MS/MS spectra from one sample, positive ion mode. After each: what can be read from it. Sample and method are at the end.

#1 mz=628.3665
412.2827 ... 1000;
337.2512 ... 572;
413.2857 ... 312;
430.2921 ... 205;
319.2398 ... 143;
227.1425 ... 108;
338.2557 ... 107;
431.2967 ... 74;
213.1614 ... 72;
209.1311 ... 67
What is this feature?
Ion C32H54NO11+, likely [M+H]+ of C32H53NO11; structure open. Likely class: Steroids and steroid derivatives. Elutes at 5.9 min.
Peak assignments: m/z 209.1311 C16H17+; m/z 227.1425 C16H19O+; m/z 319.2398 C24H31+; m/z 337.2512 C24H33O+; m/z 412.2827 C23H40O6+•; m/z 430.2921 C26H40NO4+ (C6H14O7 lost)
Possible structures for C32H53NO11 [M+H]+ (probability): CC(CCC(=O)NCC(=O)O)C1CCC2C3C(O)CC4CC(OC5OC(CO)C(O)C(O)C5O)CCC4(C)C3CC(O)C12C (in silico): 0.08; CC(CCC(=O)NCC(=O)O)C1CCC2C3C(O)CC4CC(O)CCC4(C)C3CC(OC3OC(CO)C(O)C(O)C3O)C12C (in silico): 0.03; not listed: 0.89

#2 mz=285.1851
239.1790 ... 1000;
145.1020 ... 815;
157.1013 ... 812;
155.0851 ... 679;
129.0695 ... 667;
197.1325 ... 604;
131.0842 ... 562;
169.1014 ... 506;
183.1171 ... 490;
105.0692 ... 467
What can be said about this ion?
The ion is C19H25O2+. Elutes at 5.1 min.
Peak assignments: m/z 105.0692 C8H9+ (C11H16O2 lost); m/z 129.0695 C10H9+ (C9H16O2 lost); m/z 131.0842 C10H11+ (C9H14O2 lost); m/z 155.0851 C12H11+ (C7H14O2 lost); m/z 157.1013 C12H13+ (C7H12O2 lost); m/z 169.1014 C13H13+ (C6H12O2 lost); m/z 183.1171 C14H15+ (C5H10O2 lost); m/z 197.1325 C15H17+ (C4H8O2 lost); m/z 239.1790 C18H23+ (CH2O2 lost)

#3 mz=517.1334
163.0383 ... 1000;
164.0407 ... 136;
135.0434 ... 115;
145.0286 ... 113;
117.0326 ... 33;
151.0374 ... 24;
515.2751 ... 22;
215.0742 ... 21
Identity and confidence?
[M+H]+ of C25H24O12: Isochlorogenic acid A, O=C(C=Cc1ccc(O)c(O)c1)OC1CC(O)(C(=O)O)CC(OC(=O)C=Cc2ccc(O)c(O)c2)C1O, or an isomer much like it. Elutes at 4.7 min.
Peak assignments: m/z 135.0434 C8H7O2+; m/z 145.0286 C9H5O2+; m/z 163.0383 C9H7O3+
Possible structures for C25H24O12 [M+H]+ (probability): Isochlorogenic acid A, O=C(C=Cc1ccc(O)c(O)c1)OC1CC(O)(C(=O)O)CC(OC(=O)C=Cc2ccc(O)c(O)c2)C1O: 0.40; 3,4-di-O-caffeoylquinic acid, O=C(C=Cc1ccc(O)c(O)c1)OC1CC(O)(C(=O)O)CC(O)C1OC(=O)C=Cc1ccc(O)c(O)c1: 0.17; Cynarin, O=C(C=Cc1ccc(O)c(O)c1)OC1CC(OC(=O)C=Cc2ccc(O)c(O)c2)(C(=O)O)CC(O)C1O: 0.13; 1,4-Dicaffeoylquinic acid, O=C(C=Cc1ccc(O)c(O)c1)OC1C(O)CC(OC(=O)C=Cc2ccc(O)c(O)c2)(C(=O)O)CC1O: 0.06; not listed: 0.24

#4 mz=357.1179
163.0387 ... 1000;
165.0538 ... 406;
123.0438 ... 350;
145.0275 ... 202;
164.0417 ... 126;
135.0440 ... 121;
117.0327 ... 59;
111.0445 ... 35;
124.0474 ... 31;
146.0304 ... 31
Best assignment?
Ion C16H21O9+, likely [M+H]+ of C16H20O9; structure open. Elutes at 2.4 min.
Peak assignments: m/z 117.0327 C8H5O+; m/z 123.0438 C7H7O2+; m/z 135.0440 C8H7O2+; m/z 145.0275 C9H5O2+; m/z 163.0387 C9H7O3+ (C7H14O6 lost); m/z 165.0538 C9H9O3+ (C7H12O6 lost)

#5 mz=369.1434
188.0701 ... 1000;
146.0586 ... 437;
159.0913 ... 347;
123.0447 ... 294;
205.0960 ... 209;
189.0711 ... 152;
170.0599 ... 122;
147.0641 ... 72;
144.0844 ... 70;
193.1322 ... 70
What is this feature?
Ion C20H21N2O5+, likely [M+H]+ of C20H20N2O5; structure open. Elutes at 4.8 min.
Peak assignments: m/z 123.0447 C7H7O2+; m/z 159.0913 C10H11N2+; m/z 170.0599 C11H8NO+ (C9H13NO4 lost); m/z 188.0701 C11H10NO2+ (C9H11NO3 lost); m/z 205.0960 C11H13N2O2+ (C9H8O3 lost)
Possible structures for C20H20N2O5 [M+H]+ (probability): O=C(CCc1ccc(O)c(O)c1)NC(Cc1c[nH]c2ccccc12)C(=O)O (in silico): 0.20; not listed: 0.80

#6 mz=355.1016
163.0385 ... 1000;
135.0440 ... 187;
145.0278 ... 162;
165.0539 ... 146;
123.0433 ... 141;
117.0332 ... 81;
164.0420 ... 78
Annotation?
Putatively Chlorogenic Acid (C16H18O9, [M+H]+): C1(O)CC(O)(C(=O)O)CC(OC(=O)C=Cc2ccc(O)c(O)c2)C1O Alternative with the same formula: Cryptochlorogenic acid (O=C(C=Cc1ccc(O)c(O)c1)OC1C(O)CC(O)(C(=O)O)CC1O). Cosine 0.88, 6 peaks. Elutes at 2.4 min.
Peak assignments: m/z 117.0332 C8H5O+; m/z 135.0440 C8H7O2+; m/z 145.0278 C9H5O2+; m/z 163.0385 C9H7O3+ (C7H12O6 lost)

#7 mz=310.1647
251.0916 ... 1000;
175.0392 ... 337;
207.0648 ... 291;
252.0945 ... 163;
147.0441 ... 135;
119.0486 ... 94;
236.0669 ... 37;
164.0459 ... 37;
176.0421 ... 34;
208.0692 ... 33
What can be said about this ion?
C16H24NO5, seen as [M]+. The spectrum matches Sinapine, COc1cc(C=CC(=O)OCC[N+](C)(C)C)cc(OC)c1O (MSI level 2). Elutes at 2.9 min.
Peak assignments: m/z 119.0486 C8H7O+ (C8H17NO4 lost); m/z 147.0441 C9H7O2+ coumaroyl acylium; m/z 207.0648 C11H11O4+ (*C(=O)C=Cc1cc(OC)c(O)c(OC)c1); m/z 251.0916 C13H15O5+ (*CCOC(=O)C=Cc1cc(OC)c(O)c(OC)c1)

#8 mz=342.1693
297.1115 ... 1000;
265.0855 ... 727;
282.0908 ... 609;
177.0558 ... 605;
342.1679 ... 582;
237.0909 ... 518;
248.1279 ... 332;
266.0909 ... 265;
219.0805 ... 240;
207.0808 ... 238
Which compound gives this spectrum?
The ion is C20H24NO4+. Likely class: Aporphines. Elutes at 3.3 min.
Peak assignments: m/z 177.0558 C13H7N+•; m/z 207.0808 C15H11O+ (C5H13NO3 lost); m/z 237.0909 C16H13O2+ (C4H11NO2 lost); m/z 248.1279 C14H18NO3+ (C6H6O lost); m/z 265.0855 C17H13O3+ (C3H11NO lost); m/z 297.1115 C18H17O4+ (C2H7N lost); m/z 342.1679 C20H24NO4+ (precursor)

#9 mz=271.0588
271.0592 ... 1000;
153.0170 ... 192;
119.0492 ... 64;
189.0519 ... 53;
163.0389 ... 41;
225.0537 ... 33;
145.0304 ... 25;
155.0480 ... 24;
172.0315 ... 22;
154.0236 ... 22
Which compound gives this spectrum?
The ion is C15H11O5+. Elutes at 5.9 min.
Peak assignments: m/z 119.0492 C8H7O+ (C7H4O4 lost); m/z 153.0170 C7H5O4+ (C8H6O lost); m/z 155.0480 C11H7O+ (C4H4O4 lost); m/z 163.0389 C9H7O3+ (C6H4O2 lost); m/z 225.0537 C14H9O3+ (CH2O2 lost); m/z 271.0592 C15H11O5+ (precursor)

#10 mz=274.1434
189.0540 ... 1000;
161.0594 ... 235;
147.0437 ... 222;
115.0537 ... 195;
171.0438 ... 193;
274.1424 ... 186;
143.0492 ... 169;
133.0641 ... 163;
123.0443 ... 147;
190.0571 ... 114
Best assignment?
The ion is C16H20NO3+. Elutes at 5.6 min.
Peak assignments: m/z 115.0537 C9H7+ (C7H13NO3 lost); m/z 123.0443 C7H7O2+ (C9H13NO lost); m/z 133.0641 C9H9O+ (C7H11NO2 lost); m/z 143.0492 C10H7O+ (C6H13NO2 lost); m/z 147.0437 C9H7O2+ (C7H13NO lost); m/z 161.0594 C10H9O2+ (C6H11NO lost); m/z 171.0438 C11H7O2+ (C5H13NO lost); m/z 189.0540 C11H9O3+ (C5H11N lost); m/z 274.1424 C16H20NO3+ (precursor)

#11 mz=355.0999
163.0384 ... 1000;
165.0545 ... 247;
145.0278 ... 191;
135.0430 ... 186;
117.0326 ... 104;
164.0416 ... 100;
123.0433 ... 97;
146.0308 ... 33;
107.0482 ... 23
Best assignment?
[M+H]+ of C16H18O9. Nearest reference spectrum Chlorogenic Acid, O=C(C=Cc1ccc(O)c(O)c1)OC1CC(O)(C(=O)O)CC(O)C1O; the fit is partial, so an isomer is as likely. Alternative with the same formula: Cryptochlorogenic acid (O=C(C=Cc1ccc(O)c(O)c1)OC1C(O)CC(O)(C(=O)O)CC1O). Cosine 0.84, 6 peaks. Elutes at 1.2 min.
Peak assignments: m/z 107.0482 C7H7O+; m/z 117.0326 C8H5O+; m/z 135.0430 C8H7O2+; m/z 145.0278 C9H5O2+; m/z 163.0384 C9H7O3+ (C7H12O6 lost)

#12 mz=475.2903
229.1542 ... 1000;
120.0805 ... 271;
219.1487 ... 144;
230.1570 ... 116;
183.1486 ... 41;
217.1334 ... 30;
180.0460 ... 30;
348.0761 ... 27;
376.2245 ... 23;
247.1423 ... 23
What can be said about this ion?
The ion is C25H39N4O5+. Elutes at 4.6 min.
Peak assignments: m/z 120.0805 C8H10N+; m/z 183.1486 C10H19N2O+; m/z 219.1487 C13H19N2O+; m/z 229.1542 C11H21N2O3+

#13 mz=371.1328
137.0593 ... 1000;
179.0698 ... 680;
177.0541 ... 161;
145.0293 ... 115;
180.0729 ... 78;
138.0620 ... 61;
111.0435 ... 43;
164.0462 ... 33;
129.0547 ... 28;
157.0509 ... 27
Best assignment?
Ion C17H23O9+, likely [M+H]+ of C17H22O9; structure open. Likely class: Organooxygen compounds. Elutes at 3.2 min.
Peak assignments: m/z 111.0435 C6H7O2+; m/z 137.0593 C8H9O2+; m/z 177.0541 C10H9O3+ (C7H14O6 lost); m/z 179.0698 C10H11O3+ (C7H12O6 lost)

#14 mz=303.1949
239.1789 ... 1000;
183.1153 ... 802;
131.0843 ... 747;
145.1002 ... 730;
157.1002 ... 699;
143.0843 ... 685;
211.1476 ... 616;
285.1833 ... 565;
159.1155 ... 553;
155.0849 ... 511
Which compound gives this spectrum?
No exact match. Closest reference: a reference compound, CC=C(C)C1C(C)=CC2C(O)CCC(C)C2C1=CC=CCC(=O)O ([M+H]+ 331.2268), shifted by -28.0313 (-C2H4). (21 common, 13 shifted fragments) Ion C19H27O3+, neutral C19H26O3. Treat the relationship as a lead only. Elutes at 4.6 min.
Peak assignments: m/z 131.0843 C10H11+ (C9H16O3 lost); m/z 143.0843 C11H11+ (C8H16O3 lost); m/z 145.1002 C11H13+ (C8H14O3 lost); m/z 155.0849 C12H11+ (C7H16O3 lost); m/z 157.1002 C12H13+ (C7H14O3 lost); m/z 159.1155 C12H15+ (C7H12O3 lost); m/z 183.1153 C14H15+ (C5H12O3 lost); m/z 211.1476 C16H19+ (C3H8O3 lost); m/z 239.1789 C18H23+ (CH2O2 + H2O lost); m/z 285.1833 C19H25O2+ (H2O lost)

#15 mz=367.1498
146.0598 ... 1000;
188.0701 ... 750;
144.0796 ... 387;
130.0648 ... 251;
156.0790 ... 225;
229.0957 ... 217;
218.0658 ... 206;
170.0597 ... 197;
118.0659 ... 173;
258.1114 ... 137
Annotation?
[M+H]+ of C17H22N2O7. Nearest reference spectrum 1-beta-D-Glucopyranosyl-L-tryptophan, NC(Cc1cn(C2OC(CO)C(O)C(O)C2O)c2ccccc12)C(=O)O; the fit is partial, so an isomer is as likely. Elutes at 0.8 min.
Peak assignments: m/z 130.0648 C9H8N+; m/z 144.0796 C10H10N+; m/z 146.0598 C9H8NO+; m/z 170.0597 C11H8NO+ (C6H15NO6 lost); m/z 188.0701 C11H10NO2+ (C6H13NO5 lost); m/z 218.0658 C8H12NO6+ (C9H11NO lost); m/z 229.0957 C13H13N2O2+ (C4H10O5 lost); m/z 258.1114 C15H16NO3+ (C2H7NO4 lost)

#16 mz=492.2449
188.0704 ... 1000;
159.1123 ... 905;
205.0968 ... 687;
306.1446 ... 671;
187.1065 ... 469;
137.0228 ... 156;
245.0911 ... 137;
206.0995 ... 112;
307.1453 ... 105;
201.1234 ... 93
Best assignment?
Ion C23H34N5O7+, likely [M+H]+ of C23H33N5O7; structure open. Elutes at 3.6 min.
Peak assignments: m/z 137.0228 C7H5O3+; m/z 159.1123 C7H15N2O2+; m/z 187.1065 C8H15N2O3+; m/z 188.0704 C11H10NO2+; m/z 201.1234 C9H17N2O3+; m/z 205.0968 C11H13N2O2+; m/z 245.0911 C13H13N2O3+; m/z 306.1446 C15H20N3O4+ (C8H14N2O3 lost)
Possible structures for C23H33N5O7 [M+H]+ (probability): CC(C)C(NC(=O)C(N)CO)C(=O)NC(C(=O)NC(Cc1c[nH]c2ccccc12)C(=O)O)C(C)O (in silico): 0.18; not listed: 0.82

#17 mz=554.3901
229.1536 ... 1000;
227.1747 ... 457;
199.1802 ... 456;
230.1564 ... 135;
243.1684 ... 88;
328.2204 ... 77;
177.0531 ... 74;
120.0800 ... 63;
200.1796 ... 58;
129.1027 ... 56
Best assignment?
Ion C28H52N5O6+, likely [M+H]+ of C28H51N5O6; structure open. Elutes at 4.8 min.
Peak assignments: m/z 120.0800 C8H10N+; m/z 129.1027 C6H13N2O+; m/z 199.1802 C11H23N2O+; m/z 227.1747 C12H23N2O2+; m/z 229.1536 C11H21N2O3+; m/z 328.2204 C16H30N3O4+

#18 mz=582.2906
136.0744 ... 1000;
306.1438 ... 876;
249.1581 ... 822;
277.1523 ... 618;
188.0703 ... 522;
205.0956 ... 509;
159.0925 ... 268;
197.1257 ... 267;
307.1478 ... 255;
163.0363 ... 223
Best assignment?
Ion C30H40N5O7+, likely [M+H]+ of C30H39N5O7; structure open. Elutes at 4.6 min.
Peak assignments: m/z 136.0744 C8H10NO+; m/z 163.0363 C7H5N3O2+•; m/z 188.0703 C11H10NO2+; m/z 197.1257 C8H15N5O+•; m/z 205.0956 C11H13N2O2+; m/z 249.1581 C14H21N2O2+; m/z 306.1438 C15H20N3O4+
Possible structures for C30H39N5O7 [M+H]+ (probability): CCC(C)C(NC(=O)C(N)Cc1ccc(O)cc1)C(=O)NC(C(=O)NC(Cc1c[nH]c2ccccc12)C(=O)O)C(C)O (in silico): 0.09; CC(C)CC(NC(=O)C(N)Cc1ccc(O)cc1)C(=O)NC(C(=O)NC(Cc1c[nH]c2ccccc12)C(=O)O)C(C)O (in silico): 0.06; not listed: 0.85

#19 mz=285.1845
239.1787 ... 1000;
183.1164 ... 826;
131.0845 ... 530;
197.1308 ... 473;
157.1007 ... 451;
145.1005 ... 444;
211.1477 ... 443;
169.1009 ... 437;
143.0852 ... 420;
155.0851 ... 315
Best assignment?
The ion is C19H25O2+. Elutes at 4.6 min.
Peak assignments: m/z 131.0845 C10H11+ (C9H14O2 lost); m/z 143.0852 C11H11+ (C8H14O2 lost); m/z 145.1005 C11H13+ (C8H12O2 lost); m/z 155.0851 C12H11+ (C7H14O2 lost); m/z 157.1007 C12H13+ (C7H12O2 lost); m/z 169.1009 C13H13+ (C6H12O2 lost); m/z 183.1164 C14H15+ (C5H10O2 lost); m/z 197.1308 C15H17+ (C4H8O2 lost); m/z 211.1477 C16H19+ (C3H6O2 lost); m/z 239.1787 C18H23+ (CH2O2 lost)

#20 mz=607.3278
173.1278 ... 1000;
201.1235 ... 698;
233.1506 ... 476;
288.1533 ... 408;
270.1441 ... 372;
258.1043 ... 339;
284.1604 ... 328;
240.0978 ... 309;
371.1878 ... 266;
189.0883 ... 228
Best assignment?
Ion C25H47N6O11+, likely [M+H]+ of C25H46N6O11; structure open. Elutes at 3.5 min.
Peak assignments: m/z 173.1278 C8H17N2O2+; m/z 189.0883 C8H9N6+; m/z 201.1235 C9H17N2O3+; m/z 233.1506 C11H17N6+; m/z 240.0978 C10H14N3O4+; m/z 258.1043 C5H16N5O7+; m/z 270.1441 C12H20N3O4+; m/z 284.1604 C13H22N3O4+

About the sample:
The study covers: Homo sapiens, Rattus norvegicus
Instrument: maXis
Preparation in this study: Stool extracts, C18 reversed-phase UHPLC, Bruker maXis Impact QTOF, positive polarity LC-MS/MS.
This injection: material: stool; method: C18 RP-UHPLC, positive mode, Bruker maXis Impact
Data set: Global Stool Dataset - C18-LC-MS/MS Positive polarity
